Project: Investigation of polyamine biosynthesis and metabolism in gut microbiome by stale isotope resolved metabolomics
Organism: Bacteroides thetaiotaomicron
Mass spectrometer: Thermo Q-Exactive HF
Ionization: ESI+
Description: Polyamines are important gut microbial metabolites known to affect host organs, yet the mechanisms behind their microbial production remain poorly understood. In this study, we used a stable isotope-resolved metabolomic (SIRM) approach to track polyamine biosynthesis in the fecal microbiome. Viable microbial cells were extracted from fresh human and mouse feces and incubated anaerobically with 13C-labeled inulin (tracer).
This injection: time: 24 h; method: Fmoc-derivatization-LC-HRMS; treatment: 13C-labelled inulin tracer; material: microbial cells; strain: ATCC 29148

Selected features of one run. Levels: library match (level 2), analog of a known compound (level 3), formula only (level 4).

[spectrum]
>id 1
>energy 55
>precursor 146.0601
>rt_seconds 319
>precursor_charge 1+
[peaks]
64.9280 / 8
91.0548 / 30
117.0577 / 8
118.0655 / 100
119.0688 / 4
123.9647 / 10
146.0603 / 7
Ion formula C9H8NO+; adduct and structure open. Confidence 1.00.
Peak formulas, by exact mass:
91.0548 C7H7+
118.0655 C8H8N+
146.0603 precursor

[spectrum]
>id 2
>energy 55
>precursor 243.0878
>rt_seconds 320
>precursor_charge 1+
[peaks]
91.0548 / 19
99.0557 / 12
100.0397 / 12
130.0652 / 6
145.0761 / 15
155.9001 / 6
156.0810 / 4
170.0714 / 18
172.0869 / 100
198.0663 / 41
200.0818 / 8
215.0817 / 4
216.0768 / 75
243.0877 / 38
[M+H]+ of C12H10N4O2: lumichrome, Cc1cc2nc3[nH]c(=O)[nH]c(=O)c3nc2cc1C. Class: Pteridines and derivatives. Confidence 0.90.
Structure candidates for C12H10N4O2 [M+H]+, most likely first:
lumichrome, Cc1cc2nc3[nH]c(=O)[nH]c(=O)c3nc2cc1C: 0.90
something else: 0.10
Peak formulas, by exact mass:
91.0548 C7H7+
99.0557 C4H7N2O+
100.0397 C4H6NO2+
130.0652 C9H8N+
145.0761 C9H9N2+
156.0810 C11H10N+
170.0714 C10H8N3+
172.0869 C10H10N3+
198.0663 C11H8N3O+
200.0818 C11H10N3O+
216.0768 C11H10N3O2+
243.0877 precursor

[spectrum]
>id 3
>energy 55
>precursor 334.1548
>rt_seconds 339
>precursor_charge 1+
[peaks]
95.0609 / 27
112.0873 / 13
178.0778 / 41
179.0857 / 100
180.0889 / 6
Ion C20H20N3O2+, likely [M+H]+ of C20H19N3O2; structure open. Class: Fluorenes. Confidence 0.99.
Structure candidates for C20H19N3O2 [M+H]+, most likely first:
O=C(NCCc1cnc[nH]1)OCC1c2ccccc2-c2ccccc21: 0.30
something else: 0.70
Peak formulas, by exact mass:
95.0609 C5H7N2+
112.0873 C5H10N3+
178.0778 C14H10+•
179.0857 C14H11+

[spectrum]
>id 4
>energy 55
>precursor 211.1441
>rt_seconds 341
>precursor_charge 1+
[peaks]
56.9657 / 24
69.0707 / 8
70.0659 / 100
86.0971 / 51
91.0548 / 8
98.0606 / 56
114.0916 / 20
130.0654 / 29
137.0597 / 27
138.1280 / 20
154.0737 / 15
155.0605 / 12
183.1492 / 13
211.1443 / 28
[M+H]+ of C11H18N2O2. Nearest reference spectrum Cyclo(proline-leucine), CC(C)CC1NC(=O)C2CCCN2C1=O; the fit is partial, so an isomer is as likely. Class: Organic acids and derivatives / Carboxylic acids and derivatives.
Peak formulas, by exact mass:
70.0659 C4H8N+
86.0971 C5H12N+
98.0606 C5H8NO+
114.0916 C6H12NO+
138.1280 C9H16N+
154.0737 C7H10N2O2+•
183.1492 C10H19N2O+
211.1443 precursor

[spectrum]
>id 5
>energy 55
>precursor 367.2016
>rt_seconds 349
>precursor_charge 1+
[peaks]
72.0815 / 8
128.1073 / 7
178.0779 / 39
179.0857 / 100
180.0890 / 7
Ion C22H27N2O3+, likely [M+H]+ of C22H26N2O3; structure open. Class: Fluorenes. Confidence 0.85.
Structure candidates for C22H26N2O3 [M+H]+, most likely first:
CCC(=O)NCCCCNC(=O)OCC1c2ccccc2-c2ccccc21 (in silico): 0.20
something else: 0.80
Peak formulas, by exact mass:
72.0815 C4H10N+
128.1073 C7H14NO+
178.0779 C14H10+•
179.0857 C14H11+

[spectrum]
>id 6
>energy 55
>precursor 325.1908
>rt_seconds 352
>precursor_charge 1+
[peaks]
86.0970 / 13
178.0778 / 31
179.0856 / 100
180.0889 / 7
Ion formula C20H25N2O2+; adduct and structure open. Class: Fluorenes. Confidence 1.00.
Peak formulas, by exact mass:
86.0970 C5H12N+
178.0778 C14H10+•
179.0856 C14H11+

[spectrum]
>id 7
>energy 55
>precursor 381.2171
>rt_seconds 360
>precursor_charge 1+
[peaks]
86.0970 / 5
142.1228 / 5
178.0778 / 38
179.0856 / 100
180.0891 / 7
Ion C23H29N2O3+, likely [M+H]+ of C23H28N2O3; structure open. Class: Fluorenes. Confidence 0.93.
Structure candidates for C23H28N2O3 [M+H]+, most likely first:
CCC(=O)NCCCCCNC(=O)OCC1c2ccccc2-c2ccccc21 (in silico): 0.21
something else: 0.79
Peak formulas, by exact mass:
86.0970 C5H12N+
142.1228 C8H16NO+
178.0778 C14H10+•
179.0856 C14H11+

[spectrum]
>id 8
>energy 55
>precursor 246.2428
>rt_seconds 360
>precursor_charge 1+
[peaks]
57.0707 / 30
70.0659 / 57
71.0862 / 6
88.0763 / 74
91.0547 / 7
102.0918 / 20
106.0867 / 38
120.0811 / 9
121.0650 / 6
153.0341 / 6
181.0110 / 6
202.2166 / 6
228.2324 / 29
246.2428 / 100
Ion formula C14H32NO2+; adduct and structure open. Confidence 1.00.
Peak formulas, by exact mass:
57.0707 C4H9+
71.0862 C5H11+
202.2166 C12H28NO+
228.2324 C14H30NO+
246.2428 precursor

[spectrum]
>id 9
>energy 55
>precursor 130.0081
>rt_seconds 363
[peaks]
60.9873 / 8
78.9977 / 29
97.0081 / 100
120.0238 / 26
Unknown.

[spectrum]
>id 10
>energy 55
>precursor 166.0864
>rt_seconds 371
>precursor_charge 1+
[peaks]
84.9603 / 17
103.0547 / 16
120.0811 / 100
Ion C9H12NO2+, likely [M+H]+ of C9H11NO2; structure open. Confidence 0.97.
Structure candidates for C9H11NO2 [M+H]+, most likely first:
Phenylalanine, NC(Cc1ccccc1)C(=O)O: 0.41
something else: 0.59
Peak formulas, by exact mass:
103.0547 C8H7+
120.0811 C8H10N+

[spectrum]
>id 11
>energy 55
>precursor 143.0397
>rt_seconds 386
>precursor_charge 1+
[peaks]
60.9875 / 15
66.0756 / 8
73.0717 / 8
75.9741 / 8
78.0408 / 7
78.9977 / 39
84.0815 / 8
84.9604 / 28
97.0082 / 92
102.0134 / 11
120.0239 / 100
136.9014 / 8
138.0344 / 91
No annotation.

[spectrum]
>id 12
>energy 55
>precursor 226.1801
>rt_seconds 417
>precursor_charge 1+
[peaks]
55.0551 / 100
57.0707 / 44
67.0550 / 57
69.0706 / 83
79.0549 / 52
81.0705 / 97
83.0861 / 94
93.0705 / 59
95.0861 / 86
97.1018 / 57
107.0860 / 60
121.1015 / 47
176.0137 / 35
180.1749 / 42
Ion formula C13H24NO2+; adduct and structure open. Confidence 1.00.
Peak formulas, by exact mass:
55.0551 C4H7+
57.0707 C4H9+
67.0550 C5H7+
69.0706 C5H9+
79.0549 C6H7+
81.0705 C6H9+
83.0861 C6H11+
93.0705 C7H9+
95.0861 C7H11+
97.1018 C7H13+
107.0860 C8H11+
121.1015 C9H13+
180.1749 C12H22N+

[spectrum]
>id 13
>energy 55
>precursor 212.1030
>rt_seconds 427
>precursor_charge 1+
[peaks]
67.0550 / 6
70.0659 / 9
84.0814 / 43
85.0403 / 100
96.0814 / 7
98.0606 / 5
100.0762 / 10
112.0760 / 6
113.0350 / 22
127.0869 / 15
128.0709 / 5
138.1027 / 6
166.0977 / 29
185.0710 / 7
Ion formula C9H14N3O3+; adduct and structure open. Confidence 0.98.
Peak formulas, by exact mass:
67.0550 C5H7+
70.0659 C4H8N+
84.0814 C5H10N+
85.0403 C3H5N2O+
96.0814 C6H10N+
98.0606 C5H8NO+
100.0762 C5H10NO+
112.0760 C6H10NO+
113.0350 C4H5N2O2+
127.0869 C6H11N2O+
128.0709 C6H10NO2+
138.1027 C7H12N3+
166.0977 C8H12N3O+

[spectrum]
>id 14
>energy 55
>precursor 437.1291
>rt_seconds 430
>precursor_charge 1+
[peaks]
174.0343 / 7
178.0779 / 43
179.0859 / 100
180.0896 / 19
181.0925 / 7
Unassigned.

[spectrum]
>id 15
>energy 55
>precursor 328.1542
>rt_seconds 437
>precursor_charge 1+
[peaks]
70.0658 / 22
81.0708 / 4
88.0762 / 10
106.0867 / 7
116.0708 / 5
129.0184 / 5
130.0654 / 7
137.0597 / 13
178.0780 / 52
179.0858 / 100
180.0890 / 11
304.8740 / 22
Ion formula C19H22NO4+; adduct and structure open. Class: Fluorenes. Confidence 0.99.
Peak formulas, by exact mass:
70.0658 C4H8N+
81.0708 C6H9+
88.0762 C4H10NO+
106.0867 C4H12NO2+
116.0708 C5H10NO2+
129.0184 C5H5O4+
130.0654 C9H8N+
137.0597 C8H9O2+
178.0780 C14H10+•
179.0858 C14H11+

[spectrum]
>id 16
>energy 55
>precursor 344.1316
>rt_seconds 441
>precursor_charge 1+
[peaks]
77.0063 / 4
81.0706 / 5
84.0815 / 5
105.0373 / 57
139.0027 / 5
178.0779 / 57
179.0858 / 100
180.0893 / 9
Ion formula C19H22NO3S+; adduct and structure open. Class: Fluorenes. Confidence 0.96.
Peak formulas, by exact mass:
77.0063 C2H5OS+
81.0706 C6H9+
84.0815 C5H10N+
105.0373 C4H9OS+
178.0779 C14H10+•
179.0858 C14H11+

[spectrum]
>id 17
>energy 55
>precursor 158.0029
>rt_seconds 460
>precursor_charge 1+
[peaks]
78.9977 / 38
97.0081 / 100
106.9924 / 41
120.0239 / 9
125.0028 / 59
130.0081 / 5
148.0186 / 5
Unassigned.

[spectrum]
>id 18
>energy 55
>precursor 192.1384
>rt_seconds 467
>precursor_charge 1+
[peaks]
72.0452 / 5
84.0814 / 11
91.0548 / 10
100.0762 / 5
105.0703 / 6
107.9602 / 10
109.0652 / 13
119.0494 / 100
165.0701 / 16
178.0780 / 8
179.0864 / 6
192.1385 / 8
Ion C12H18NO+, likely [M+H]+ of C12H17NO; structure open. Class: Benzene and substituted derivatives. Confidence 1.00.
Structure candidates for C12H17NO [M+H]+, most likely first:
DEET, CCN(CC)C(=O)c1cccc(C)c1: 0.22
something else: 0.78
Peak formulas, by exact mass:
72.0452 C3H6NO+
84.0814 C5H10N+
91.0548 C7H7+
100.0762 C5H10NO+
105.0703 C8H9+
109.0652 C7H9O+
119.0494 C8H7O+
192.1385 precursor

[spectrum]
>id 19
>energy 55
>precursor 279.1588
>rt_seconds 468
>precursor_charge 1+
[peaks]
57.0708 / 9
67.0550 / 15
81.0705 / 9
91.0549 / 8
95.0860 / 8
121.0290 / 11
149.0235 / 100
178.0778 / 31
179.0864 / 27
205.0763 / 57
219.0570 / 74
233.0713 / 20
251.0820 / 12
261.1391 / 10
Ion formula C16H23O4+; adduct and structure open. Class: Benzene and substituted derivatives. Confidence 0.94.
Structure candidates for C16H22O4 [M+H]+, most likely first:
Dibutyl phthalate, CCCCOC(=O)c1ccccc1C(=O)OCCCC: 0.19
O=C1CCC2(CC1)OOC1(O2)C2CC3CC(C2)CC1C3: 0.12
Diisobutyl phthalate, CC(C)COC(=O)c1ccccc1C(=O)OCC(C)C: 0.04
something else: 0.65
Peak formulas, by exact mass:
57.0708 C4H9+
67.0550 C5H7+
81.0705 C6H9+
91.0549 C7H7+
95.0860 C7H11+
121.0290 C7H5O2+
149.0235 C8H5O3+
178.0778 C14H10+•
179.0864 C14H11+

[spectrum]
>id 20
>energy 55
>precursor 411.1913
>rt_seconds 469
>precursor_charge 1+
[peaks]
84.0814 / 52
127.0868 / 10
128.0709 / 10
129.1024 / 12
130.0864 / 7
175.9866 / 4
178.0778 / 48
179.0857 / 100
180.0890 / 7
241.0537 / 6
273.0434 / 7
Ion C23H27N2O5+, likely [M+H]+ of C23H26N2O5; structure open. Class: Fluorenes. Confidence 0.97.
Structure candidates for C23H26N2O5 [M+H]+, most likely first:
CC(=O)NCCCCC(NC(=O)OCC1c2ccccc2-c2ccccc21)C(=O)O: 0.26
CC(=O)NC(CCCCNC(=O)OCC1c2ccccc2-c2ccccc21)C(=O)O (in silico): 0.09
something else: 0.65
Peak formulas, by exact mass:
84.0814 C5H10N+
127.0868 C6H11N2O+
128.0709 C6H10NO2+
129.1024 C6H13N2O+
130.0864 C6H12NO2+
178.0778 C14H10+•
179.0857 C14H11+

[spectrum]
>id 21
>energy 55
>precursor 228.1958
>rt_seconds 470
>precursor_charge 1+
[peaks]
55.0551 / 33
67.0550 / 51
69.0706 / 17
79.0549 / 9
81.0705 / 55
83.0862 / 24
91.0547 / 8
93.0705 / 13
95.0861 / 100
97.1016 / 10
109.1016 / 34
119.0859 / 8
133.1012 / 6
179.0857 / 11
Ion formula C13H26NO2+; adduct and structure open. Confidence 1.00.
Peak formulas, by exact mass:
55.0551 C4H7+
67.0550 C5H7+
69.0706 C5H9+
79.0549 C6H7+
81.0705 C6H9+
83.0862 C6H11+
91.0547 C7H7+
93.0705 C7H9+
95.0861 C7H11+
97.1016 C7H13+
109.1016 C8H13+
119.0859 C9H11+
133.1012 C10H13+

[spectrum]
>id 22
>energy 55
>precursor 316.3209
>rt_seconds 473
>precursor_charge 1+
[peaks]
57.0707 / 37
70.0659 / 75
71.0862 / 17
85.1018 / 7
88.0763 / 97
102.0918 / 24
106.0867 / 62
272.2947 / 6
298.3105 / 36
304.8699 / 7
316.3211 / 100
Ion formula C19H42NO2+; adduct and structure open. Confidence 1.00.
Peak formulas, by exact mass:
57.0707 C4H9+
71.0862 C5H11+
85.1018 C6H13+
316.3211 precursor

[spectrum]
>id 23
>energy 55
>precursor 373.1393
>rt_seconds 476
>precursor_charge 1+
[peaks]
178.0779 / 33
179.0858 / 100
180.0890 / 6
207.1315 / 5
Ion C19H21N2O6+, likely [M+NH4]+ of C19H17NO6; structure open. Class: Fluorenes. Confidence 0.95.
Structure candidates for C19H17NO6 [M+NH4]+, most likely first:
O=C(O)CCC(=O)NOC(=O)OCC1c2ccccc2-c2ccccc21: 0.17
O=C(O)CCC(=O)ONC(=O)OCC1c2ccccc2-c2ccccc21 (in silico): 0.06
O=C(O)CCC(=O)NOC(=O)OCc1cccc2c1Cc1ccccc1-2: 0.03
something else: 0.74
Peak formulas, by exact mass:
178.0779 C14H10+•
179.0858 C14H11+

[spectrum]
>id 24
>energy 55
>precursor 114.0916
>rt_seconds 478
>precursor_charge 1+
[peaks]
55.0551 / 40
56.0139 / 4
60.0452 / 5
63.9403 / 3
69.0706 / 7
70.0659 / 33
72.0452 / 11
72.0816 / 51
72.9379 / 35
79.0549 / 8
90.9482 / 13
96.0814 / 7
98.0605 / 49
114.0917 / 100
Ion C6H12NO+, likely [M+H]+ of C6H11NO; structure open. Class: Lactams. Confidence 0.91.
Structure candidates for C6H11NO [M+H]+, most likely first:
Caprolactam, OC1=NCCCCC1: 0.48
N-acetylpyrrolidine, CC(=O)N1CCCC1: 0.08
3-iminohexan-2-one, CCCC(=N)C(C)=O: 0.04
something else: 0.40
Peak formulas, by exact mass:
55.0551 C4H7+
56.0139 C2H2NO+
60.0452 C2H6NO+
69.0706 C5H9+
70.0659 C4H8N+
72.0452 C3H6NO+
72.0816 C4H10N+
79.0549 C6H7+
96.0814 C6H10N+
98.0605 C5H8NO+
114.0917 precursor

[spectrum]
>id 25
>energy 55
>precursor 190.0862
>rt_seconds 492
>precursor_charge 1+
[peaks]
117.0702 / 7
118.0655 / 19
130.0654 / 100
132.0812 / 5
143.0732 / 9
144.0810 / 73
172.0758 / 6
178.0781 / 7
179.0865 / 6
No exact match. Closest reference: 2-hydroxy-3-(1H-indol-3-yl)butanoic acid, CC(c1c[nH]c2ccccc12)C(O)C(=O)O ([M+H]+ 220.0968), shifted by -30.0106 (-CH2O). Likely C11H11NO2, observed as [M+H]+. Treat the relationship as a lead only.
Peak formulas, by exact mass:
118.0655 C8H8N+
130.0654 C9H8N+
132.0812 C9H10N+
144.0810 C10H10N+
172.0758 C11H10NO+

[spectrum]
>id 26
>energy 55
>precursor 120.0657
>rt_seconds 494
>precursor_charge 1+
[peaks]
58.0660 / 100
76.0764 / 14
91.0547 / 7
Ion formula C4H10NO3+; adduct and structure open. Confidence 1.00.
Structure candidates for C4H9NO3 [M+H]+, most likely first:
2-hydroxy-N,N-dimethyl-2-oxoethanamine oxide, C[N+](C)([O-])CC(=O)O (in silico): 0.07
2-[hydroxy(methyl)amino]propanoic acid, CC(C(=O)O)N(C)O (in silico): 0.04
something else: 0.89
Peak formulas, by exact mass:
58.0660 C3H8N+
76.0764 C3H10NO+

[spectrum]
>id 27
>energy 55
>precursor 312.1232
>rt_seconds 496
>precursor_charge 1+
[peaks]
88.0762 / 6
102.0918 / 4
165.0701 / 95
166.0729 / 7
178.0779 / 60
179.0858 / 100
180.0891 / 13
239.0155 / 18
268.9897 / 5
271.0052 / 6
Ion formula probably C18H18NO4+. Confidence 0.85.
Peak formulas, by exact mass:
165.0701 C13H9+
178.0779 C14H10+•
179.0858 C14H11+

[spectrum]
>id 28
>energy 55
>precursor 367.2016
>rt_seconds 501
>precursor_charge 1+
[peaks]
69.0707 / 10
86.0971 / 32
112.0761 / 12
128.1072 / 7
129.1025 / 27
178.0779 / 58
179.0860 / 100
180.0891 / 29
Ion C22H27N2O3+, likely [M+H]+ of C22H26N2O3; structure open. Class: Fluorenes. Confidence 0.99.
Structure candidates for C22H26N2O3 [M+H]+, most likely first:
CC(=O)NCCCCCNC(=O)OCC1c2ccccc2-c2ccccc21 (in silico): 0.22
something else: 0.78
Peak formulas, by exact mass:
69.0707 C5H9+
86.0971 C5H12N+
112.0761 C6H10NO+
128.1072 C7H14NO+
129.1025 C6H13N2O+
178.0779 C14H10+•
179.0860 C14H11+

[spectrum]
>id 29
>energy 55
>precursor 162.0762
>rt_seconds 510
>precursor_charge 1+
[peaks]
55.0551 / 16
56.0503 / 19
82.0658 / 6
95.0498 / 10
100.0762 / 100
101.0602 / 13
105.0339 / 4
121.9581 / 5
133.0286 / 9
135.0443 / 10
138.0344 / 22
Ion C6H12NO4+, likely [M+H]+ of C6H11NO4; structure open. Confidence 0.97.
Structure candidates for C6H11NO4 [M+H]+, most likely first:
5-(carboxyamino)pentanoic acid, O=C(O)CCCCNC(=O)O: 0.18
something else: 0.82
Peak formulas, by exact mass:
55.0551 C4H7+
56.0503 C3H6N+
82.0658 C5H8N+
100.0762 C5H10NO+
101.0602 C5H9O2+

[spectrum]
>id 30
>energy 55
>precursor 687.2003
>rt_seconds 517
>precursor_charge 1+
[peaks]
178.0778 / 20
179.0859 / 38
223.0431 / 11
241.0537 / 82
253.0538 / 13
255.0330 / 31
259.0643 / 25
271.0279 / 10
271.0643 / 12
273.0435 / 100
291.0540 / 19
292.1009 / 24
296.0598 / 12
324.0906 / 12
No confident match or formula.

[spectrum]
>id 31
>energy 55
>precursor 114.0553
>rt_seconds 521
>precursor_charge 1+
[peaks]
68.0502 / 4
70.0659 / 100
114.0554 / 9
Ion formula C5H8NO2+; adduct and structure open. May be an in-source fragment. Confidence 1.00.
Peak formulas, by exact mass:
68.0502 C4H6N+
70.0659 C4H8N+
114.0554 precursor

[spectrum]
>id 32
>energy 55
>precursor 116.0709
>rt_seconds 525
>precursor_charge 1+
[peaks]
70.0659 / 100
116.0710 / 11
[M+H]+ of C5H9NO2: Proline, O=C(O)C1CCCN1. Class: Carboxylic acids and derivatives. Confidence 0.92.
Structure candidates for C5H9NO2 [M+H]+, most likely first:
Proline, O=C(O)C1CCCN1: 0.92
something else: 0.08
Peak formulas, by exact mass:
70.0659 C4H8N+ pyrrolinium (proline/pyrrolidine immonium)
116.0710 precursor

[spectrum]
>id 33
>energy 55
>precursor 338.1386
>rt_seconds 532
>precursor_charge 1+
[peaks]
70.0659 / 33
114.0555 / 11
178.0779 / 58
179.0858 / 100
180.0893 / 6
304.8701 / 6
Ion formula C20H20NO4+; adduct and structure open. Class: Fluorenes. Confidence 1.00.
Peak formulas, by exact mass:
70.0659 C4H8N+
114.0555 C5H8NO2+
178.0779 C14H10+•
179.0858 C14H11+
